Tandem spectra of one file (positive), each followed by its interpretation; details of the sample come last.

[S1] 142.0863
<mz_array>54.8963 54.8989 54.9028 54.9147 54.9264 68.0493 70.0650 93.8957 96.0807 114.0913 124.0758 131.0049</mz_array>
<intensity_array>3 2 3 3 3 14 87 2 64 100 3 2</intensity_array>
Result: Ion formula C7H12NO2+; adduct and structure open. Confidence 1.00. Eluted at 1.1 min.
Ranked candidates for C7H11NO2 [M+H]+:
  CC1OC(=O)C2CCCN12 (0.27)
  something else (0.73)
Annotated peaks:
  68.0493: C4H6N+ (loss of C3H6O2)
  70.0650: C4H8N+ (loss of C3H4O2)
  96.0807: C6H10N+ (loss of CH2O2)
  114.0913: C6H12NO+ (loss of CO)

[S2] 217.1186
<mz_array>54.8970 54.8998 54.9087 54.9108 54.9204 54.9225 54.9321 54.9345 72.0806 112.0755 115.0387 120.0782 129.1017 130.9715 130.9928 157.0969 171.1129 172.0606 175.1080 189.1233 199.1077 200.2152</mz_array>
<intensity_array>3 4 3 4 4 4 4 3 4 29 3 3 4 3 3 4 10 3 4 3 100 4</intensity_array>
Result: C9H17N2O4+; most likely C9H16N2O4 as [M+H]+. No structure assigned. Likely class: Carboxylic acids and derivatives. Confidence 0.92. Eluted at 1.8 min.
Ranked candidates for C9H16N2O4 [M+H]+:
  2,5-Bis(acetylamino)pentanoic acid, CC(=O)NCCCC(NC(C)=O)C(=O)O (0.09)
  6-acetamido-2-formamidohexanoic acid, CC(=O)NCCCCC(NC=O)C(=O)O (0.05)
  2-acetamido-6-formamidohexanoic acid, CC(=O)NC(CCCCNC=O)C(=O)O (in silico) (0.03)
  something else (0.83)
Annotated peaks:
  112.0755: C6H10NO+
  129.1017: C6H13N2O+ (loss of C3H4O3)
  171.1129: C8H15N2O2+ (loss of CH2O2)
  199.1077: C9H15N2O3+ (loss of H2O)

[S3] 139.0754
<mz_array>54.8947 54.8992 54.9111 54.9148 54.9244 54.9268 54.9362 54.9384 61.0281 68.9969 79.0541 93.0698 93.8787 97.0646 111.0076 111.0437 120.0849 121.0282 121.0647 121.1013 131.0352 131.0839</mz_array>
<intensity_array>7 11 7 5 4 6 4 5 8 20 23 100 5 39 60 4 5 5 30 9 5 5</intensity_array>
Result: Ion formula C8H11O2+; adduct and structure open. Confidence 0.99. Eluted at 2.1 min.
Annotated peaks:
  61.0281: C2H5O2+ (loss of C6H6)
  68.9969: C3HO2+ (loss of C5H10)
  79.0541: C6H7+ (loss of C2H4O2)
  93.0698: C7H9+ (loss of CH2O2)
  97.0646: C6H9O+ (loss of C2H2O)
  111.0437: C6H7O2+ (loss of C2H4)
  121.0647: C8H9O+ (loss of H2O)

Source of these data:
Organism: Homo sapiens
MS platform: LTQ Orbitrap
Treatment: bilberry (Vaccinium myrtillus) supplement
Time: 60 min
Method: positive ionization, DDA, LTQ Orbitrap
Material: urine
Dataset: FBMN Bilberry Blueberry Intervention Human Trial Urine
